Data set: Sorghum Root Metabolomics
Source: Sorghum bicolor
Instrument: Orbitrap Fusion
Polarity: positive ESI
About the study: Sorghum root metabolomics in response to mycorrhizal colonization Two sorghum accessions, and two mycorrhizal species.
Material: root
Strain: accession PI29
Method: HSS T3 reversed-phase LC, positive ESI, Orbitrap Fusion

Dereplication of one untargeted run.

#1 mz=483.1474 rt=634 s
msms = {275.1254: (100, "C14H20NaO4+"), 335.1465: (99, "C16H24NaO6+"), 379.1364: (59, "C17H24NaO8+"), 293.1358: (38, "C14H22NaO5+"), 126.9999: (24, "C3H4NaO4+"), 231.1356: (23, "C13H20NaO2+"), 397.1472: (17, "C19H25O9+ loss of CH3NaO3"), 291.1567: (16, "C15H24NaO4+"), 353.1571: (14, "C16H26NaO7+"), 483.1476: (12, "precursor"), 249.1458: (8, "C13H22NaO3+"), 439.1577: 7}
Assignment: C20H28NaO12+; most likely C20H28O12 as [M+Na]+. No structure assigned. Confidence 0.98.

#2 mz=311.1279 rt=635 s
msms = {219.0803: (100, "C16H11O+ loss of C3H8O3"), 251.1066: (93, "C17H15O2+ loss of C2H4O2"), 137.0593: (59, "C8H9O2+"), 191.0854: (52, "C15H11+"), 247.0753: (28, "C17H11O2+ loss of C2H8O2"), 236.0836: 22, 264.0785: 19, 279.1015: (18, "C18H15O3+ loss of CH4O"), 187.0753: (16, "C12H11O2+"), 296.1042: (15, "C18H16O4+•"), 281.0805: (15, "C17H13O4+ loss of C2H6"), 107.0486: (12, "C7H7O+"), 121.0643: (12, "C8H9O+"), 218.0733: 10, 220.0883: 10, 311.1275: (9, "precursor"), 161.0596: (9, "C10H9O2+"), 159.0809: (9, "C11H11O+"), 95.0850: (8, "C7H11+"), 190.0784: 8, 93.0695: (7, "C7H9+"), 280.1103: 6}
Assignment: Composition C19H19O4+; not identified further. Confidence 1.00.

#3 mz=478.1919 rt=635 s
msms = {217.1222: (100, "C14H17O2+"), 235.1329: (94, "C14H19O3+"), 189.1273: (38, "C13H17O+"), 199.1116: (32, "C14H15O+"), 207.1379: (26, "C13H19O2+"), 171.1167: (20, "C13H15+"), 175.1117: (18, "C12H15O+"), 147.1167: (17, "C11H15+"), 121.0646: (16, "C8H9O+"), 157.1011: (14, "C12H13+"), 93.0697: (13, "C7H9+"), 109.0646: (10, "C7H9O+"), 135.0804: (9, "C9H11O+"), 173.0959: (9, "C12H13O+"), 107.0854: (8, "C8H11+"), 127.0751: (7, "C7H11O2+"), 99.0439: (7, "C5H7O2+"), 253.1432: (7, "C14H21O4+"), 193.1221: (6, "C12H17O2+"), 145.1013: (6, "C11H13+"), 161.1324: (5, "C12H17+"), 137.0961: (5, "C9H13O+")}
Assignment: Tentative composition C20H32NO12+. Confidence 0.73.

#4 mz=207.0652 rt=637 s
msms = {91.0538: (100, "C7H7+"), 119.0487: (82, "C8H7O+ loss of C3H4O3"), 147.0439: (48, "C9H7O2+ loss of C2H4O2"), 149.0231: (20, "C8H5O3+ loss of C3H6O"), 146.0358: (20, "C9H6O2+•"), 132.0201: 17, 192.0415: (17, "C10H8O4+•"), 174.0310: (15, "C10H6O3+•"), 119.0852: (12, "C9H11+ loss of C2O4"), 164.0466: (11, "C9H8O3+•"), 135.0435: (10, "C8H7O2+ loss of C3H4O2"), 105.0698: (9, "C8H9+"), 118.0403: 8, 179.0695: (8, "C10H11O3+ loss of CO"), 115.9636: 7, 165.1142: 7, 157.0391: 7, 133.1013: 6, 136.0516: 6, 116.9716: 6, 184.9548: 6, 121.0279: (6, "C7H5O2+ loss of C4H6O2")}
Assignment: Composition C11H11O4+; not identified further. Class: Cinnamic acids and derivatives. Confidence 1.00.

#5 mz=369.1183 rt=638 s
msms = {175.0387: (100, "C10H7O3+"), 207.0650: (93, "C11H11O4+"), 147.0434: (30, "C9H7O2+"), 351.2127: 15, 119.0485: (15, "C8H7O+"), 242.2762: 5, 157.0407: 5, 81.0332: (5, "C5H5O+"), 133.0992: 4, 215.7559: 4}
Assignment: Composition C17H21O9+; not identified further. Class: Cinnamic acids and derivatives. Confidence 1.00.

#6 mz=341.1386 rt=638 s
msms = {137.0593: (100, "C8H9O2+"), 251.1066: (46, "C17H15O2+ loss of C3H6O3"), 175.0750: (41, "C11H11O2+"), 219.0801: (27, "C16H11O+"), 161.0593: (17, "C10H9O2+"), 231.0802: (16, "C17H11O+"), 291.1014: (14, "C19H15O3+ loss of CH6O2"), 187.0751: (13, "C12H11O2+"), 259.0750: (13, "C18H11O2+ loss of C2H10O3"), 199.0751: (13, "C13H11O2+"), 247.0750: (12, "C17H11O2+ loss of C3H10O3"), 279.1019: 12, 191.0851: (12, "C15H11+"), 263.1069: (11, "C18H15O2+ loss of C2H6O3"), 248.0829: (10, "C17H12O2+•"), 203.0858: (9, "C16H11+"), 276.0772: 9, 277.0864: 9, 147.0800: (7, "C10H11O+"), 133.0645: (6, "C9H9O+"), 264.0778: 6, 236.0831: 6}
Assignment: Composition C20H21O5+; not identified further. Confidence 1.00.

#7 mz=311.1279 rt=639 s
msms = {251.1066: (100, "C17H15O2+ loss of C2H4O2"), 219.0802: (97, "C16H11O+ loss of C3H8O3"), 137.0593: (56, "C8H9O2+"), 191.0852: (46, "C15H11+"), 247.0750: (33, "C17H11O2+ loss of C2H8O2"), 281.0804: (20, "C17H13O4+ loss of C2H6"), 236.0829: (19, "C16H12O2+•"), 296.1040: (18, "C18H16O4+•"), 264.0778: (15, "C17H12O3+•"), 279.1011: (14, "C18H15O3+ loss of CH4O"), 187.0751: (14, "C12H11O2+"), 220.0883: (12, "C16H12O+•"), 159.0803: (10, "C11H11O+"), 105.0697: (9, "C8H9+"), 190.0777: 8, 280.1095: 8, 253.0855: (8, "C16H13O3+ loss of C3H6O"), 218.0730: 8, 161.0596: (7, "C10H9O2+"), 235.0751: (6, "C16H11O2+ loss of C3H8O2"), 107.0488: (6, "C7H7O+"), 311.1299: (5, "precursor")}
Assignment: Composition C19H19O4+; not identified further. Confidence 1.00.

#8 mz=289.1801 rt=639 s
msms = {201.1274: (100, "C14H17O+ loss of C4H8O2"), 229.1223: (98, "C15H17O2+ loss of C3H8O"), 173.0961: (25, "C12H13O+"), 219.1379: (20, "C14H19O2+ loss of C4H6O"), 214.0987: (18, "C14H14O2+•"), 211.1118: (17, "C15H15O+ loss of C3H10O2"), 187.1116: (14, "C13H15O+"), 159.0803: (12, "C11H11O+"), 183.1166: (9, "C14H15+"), 243.1378: (9, "C16H19O2+ loss of C2H6O"), 261.1485: (8, "C16H21O3+ loss of C2H4"), 229.1590: (8, "C16H21O+ loss of C2H4O2"), 172.0884: 8, 143.0855: (8, "C11H11+"), 247.1327: (8, "C15H19O3+ loss of C3H6"), 216.1143: 8, 189.0908: (7, "C12H13O2+"), 186.1039: 7, 161.0962: (6, "C11H13O+"), 145.1013: (6, "C11H13+"), 173.1326: (5, "C13H17+"), 213.1271: (5, "C15H17O+ loss of C3H8O2")}
Assignment: Composition C18H25O3+; not identified further. Confidence 0.97.
Structure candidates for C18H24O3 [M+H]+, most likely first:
- CC1=C(CCC(C)O)C2=C(C)C3(CC3)C(C)(O)C(=O)C2=C1: 0.07
- CCOCc1c2c(c(OC)c3occ(C)c13)CCCC2C: 0.04
- CCCOC1c2c(C)coc2C(=O)C2=CCCC(C)C21C: 0.03
- none of these: 0.86

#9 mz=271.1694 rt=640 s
msms = {201.1270: (100, "C14H17O+ loss of C4H6O"), 215.1065: (46, "C14H15O2+ loss of C4H8"), 229.1219: (43, "C15H17O2+ loss of C3H6"), 243.1377: (33, "C16H19O2+ loss of C2H4"), 173.0959: (30, "C12H13O+ loss of C6H10O"), 159.0800: (16, "C11H11O+"), 185.0961: (15, "C13H13O+ loss of C5H10O"), 172.0876: (13, "C12H12O+•"), 233.1174: 12, 213.1273: (11, "C15H17O+ loss of C3H6O"), 211.1118: (11, "C15H15O+ loss of C3H8O"), 171.1162: (10, "C13H15+"), 145.1013: (9, "C11H13+"), 157.1012: (9, "C12H13+"), 95.0852: (9, "C7H11+"), 187.1124: 8, 185.1316: (8, "C14H17+ loss of C4H6O2"), 119.0848: (7, "C9H11+"), 215.1416: (7, "C15H19O+ loss of C3H4O"), 186.1040: 7, 107.0851: (6, "C8H11+"), 201.1607: 6}
Assignment: Composition C18H23O2+; not identified further. Confidence 1.00.

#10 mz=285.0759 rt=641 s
msms = {285.0757: (100, "precursor"), 270.0523: (22, "C15H10O5+•"), 242.0571: (17, "C14H10O4+•"), 270.0858: 1, 242.0291: 1}
Assignment: Composition C16H13O5+; not identified further. Confidence 1.00.

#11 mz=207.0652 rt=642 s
msms = {91.0538: (100, "C7H7+"), 119.0487: (80, "C8H7O+ loss of C3H4O3"), 147.0437: (49, "C9H7O2+ loss of C2H4O2"), 149.0231: (18, "C8H5O3+ loss of C3H6O"), 174.0306: (14, "C10H6O3+•"), 146.0358: (12, "C9H6O2+•"), 132.0202: 11, 192.0414: (11, "C10H8O4+•"), 118.0411: (10, "C8H6O+•"), 157.0396: 10, 164.0468: 9, 135.0435: (9, "C8H7O2+ loss of C3H4O2"), 119.0852: (8, "C9H11+ loss of C2O4"), 175.0385: (7, "C10H7O3+ loss of CH4O"), 133.1011: 6, 179.0703: (6, "C10H11O3+ loss of CO"), 105.0695: (5, "C8H9+"), 136.0515: 5, 145.0276: (5, "C9H5O2+ loss of C2H6O2"), 148.0863: 5, 93.0696: (5, "C7H9+"), 101.0381: (4, "C8H5+")}
Assignment: Composition C11H11O4+; not identified further. Class: Cinnamic acids and derivatives. Confidence 1.00.

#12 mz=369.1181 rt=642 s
msms = {175.0388: (100, "C10H7O3+"), 207.0650: (87, "C11H11O4+"), 147.0438: (26, "C9H7O2+"), 119.0488: (16, "C8H7O+")}
Assignment: Composition C17H21O9+; not identified further. Class: Cinnamic acids and derivatives. Confidence 1.00.

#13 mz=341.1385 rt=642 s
msms = {137.0592: (100, "C8H9O2+"), 251.1065: (38, "C17H15O2+ loss of C3H6O3"), 175.0750: (37, "C11H11O2+"), 219.0801: (26, "C16H11O+"), 199.0751: (20, "C13H11O2+"), 187.0752: (19, "C12H11O2+"), 231.0802: (17, "C17H11O+"), 291.1004: (13, "C19H15O3+ loss of CH6O2"), 259.0753: (13, "C18H11O2+ loss of C2H10O3"), 161.0594: (10, "C10H9O2+"), 279.1019: 10, 247.0753: (10, "C17H11O2+ loss of C3H10O3"), 248.0827: 10, 277.0875: 9, 263.1082: 9, 133.0647: (9, "C9H9O+"), 191.0859: (9, "C15H11+"), 276.0763: 9, 236.0832: 7, 280.1093: 6, 220.0880: 6, 203.0854: (6, "C16H11+")}
Assignment: Composition C20H21O5+; not identified further. Confidence 1.00.

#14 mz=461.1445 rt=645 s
msms = {299.0914: (100, "C17H15O5+"), 285.1841: 13, 257.1900: 7, 284.0664: 7, 379.8560: 4, 160.8685: 4}
Assignment: C23H25O10+; most likely C23H24O10 as [M+H]+. No structure assigned. Confidence 0.82.

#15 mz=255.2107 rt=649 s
msms = {255.2107: (100, "precursor"), 185.1324: (70, "C14H17+ loss of C5H10"), 173.1325: (63, "C13H17+ loss of C6H10"), 199.1481: (37, "C15H19+ loss of C4H8"), 159.1167: (27, "C12H15+ loss of C7H12"), 131.0854: (25, "C10H11+"), 145.1011: (25, "C11H13+"), 105.0698: (19, "C8H9+"), 147.1167: (18, "C11H15+"), 161.1324: (18, "C12H17+ loss of C7H10"), 95.0855: (18, "C7H11+"), 213.1637: (16, "C16H21+ loss of C3H6"), 107.0854: (15, "C8H11+"), 119.0855: (15, "C9H11+"), 93.0698: (15, "C7H9+"), 143.0854: (15, "C11H11+"), 157.1012: (15, "C12H13+ loss of C7H14"), 149.1324: (14, "C11H17+"), 175.1479: (13, "C13H19+ loss of C6H8"), 121.1009: (12, "C9H13+"), 171.1167: (12, "C13H15+ loss of C6H12"), 133.1011: (11, "C10H13+")}
Assignment: Composition C19H27+; not identified further. Confidence 1.00.

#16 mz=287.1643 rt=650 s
msms = {203.1064: (100, "C13H15O2+ loss of C5H8O"), 175.1116: (62, "C12H15O+"), 119.0851: (61, "C9H11+"), 157.1008: (60, "C12H13+"), 185.0957: (50, "C13H13O+"), 131.0851: (43, "C10H11+"), 159.1164: (37, "C12H15+"), 93.0694: (37, "C7H9+"), 91.0538: (36, "C7H7+"), 105.0694: (33, "C8H9+"), 145.1008: (30, "C11H13+"), 135.0799: (27, "C9H11O+"), 187.1114: (26, "C13H15O+"), 120.0927: (26, "C9H12+•"), 117.0695: (25, "C9H9+"), 143.0851: (25, "C11H11+"), 213.0910: (24, "C14H13O2+ loss of C4H10O"), 147.0436: (23, "C9H7O2+"), 205.1221: (22, "C13H17O2+ loss of C5H6O"), 161.0958: (22, "C11H13O+"), 241.1591: 21, 151.0387: (21, "C8H7O3+")}
Assignment: Composition C18H23O3+; not identified further. Confidence 0.99.

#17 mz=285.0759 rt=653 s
msms = {285.0756: (100, "precursor"), 270.0521: (22, "C15H10O5+•"), 242.0572: (15, "C14H10O4+•")}
Assignment: Composition C16H13O5+; not identified further. Confidence 1.00.

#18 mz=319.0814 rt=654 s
msms = {151.0386: (100, "C8H7O3+"), 153.0178: (66, "C7H5O4+"), 255.2101: 8, 130.0174: 6, 147.1169: 6, 133.1015: 6, 88.0515: 6, 167.0705: (5, "C9H11O3+"), 81.0694: (5, "C6H9+")}
Assignment: C16H15O7+; most likely C16H14O7 as [M+H]+. No structure assigned. Confidence 0.98.
Structure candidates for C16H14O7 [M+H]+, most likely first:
- Octoketide 4b, Cc1cc(O)cc2c1C(=O)CC(O)(Cc1cc(=O)cc(O)o1)O2: 0.30
- none of these: 0.70

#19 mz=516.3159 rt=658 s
msms = {255.2105: (100, "C19H27+"), 301.2158: 36, 273.2217: 20, 199.1483: (19, "C15H19+"), 227.1790: (19, "C17H23+"), 173.1324: (12, "C13H17+"), 147.1164: (12, "C11H15+"), 133.1007: (10, "C10H13+"), 161.1315: (10, "C12H17+"), 283.2040: (8, "C20H27O+"), 145.1009: (8, "C11H13+"), 95.0851: (7, "C7H11+"), 159.1169: (7, "C12H15+"), 245.1527: (6, "C16H21O2+"), 201.1623: (4, "C15H21+")}
Assignment: C26H46NO9+; most likely C26H42O9 as [M+NH4]+. No structure assigned. Confidence 0.98.

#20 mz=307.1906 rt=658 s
msms = {229.1583: (100, "C16H21O+ loss of C2H6O3"), 121.1009: (80, "C9H13+"), 159.1165: (62, "C12H15+"), 203.1427: (53, "C14H19O+"), 187.1114: (48, "C13H15O+"), 93.0696: (46, "C7H9+"), 213.1269: (43, "C15H17O+ loss of C3H10O3"), 145.1008: (36, "C11H13+"), 185.1322: (35, "C14H17+"), 171.1165: (31, "C13H15+"), 135.0802: (30, "C9H11O+"), 119.0852: (26, "C9H11+"), 95.0853: (23, "C7H11+"), 169.1009: 23, 231.1376: (22, "C15H19O2+ loss of C3H8O2"), 81.0696: (21, "C6H9+"), 173.0957: (20, "C12H13O+"), 233.1168: (19, "C14H17O3+ loss of C4H10O"), 147.0801: (18, "C10H11O+"), 198.1035: 17, 83.0489: (17, "C5H7O+"), 211.1478: (16, "C16H19+ loss of C2H8O4")}
Assignment: Composition C18H27O4+; not identified further. Confidence 1.00.
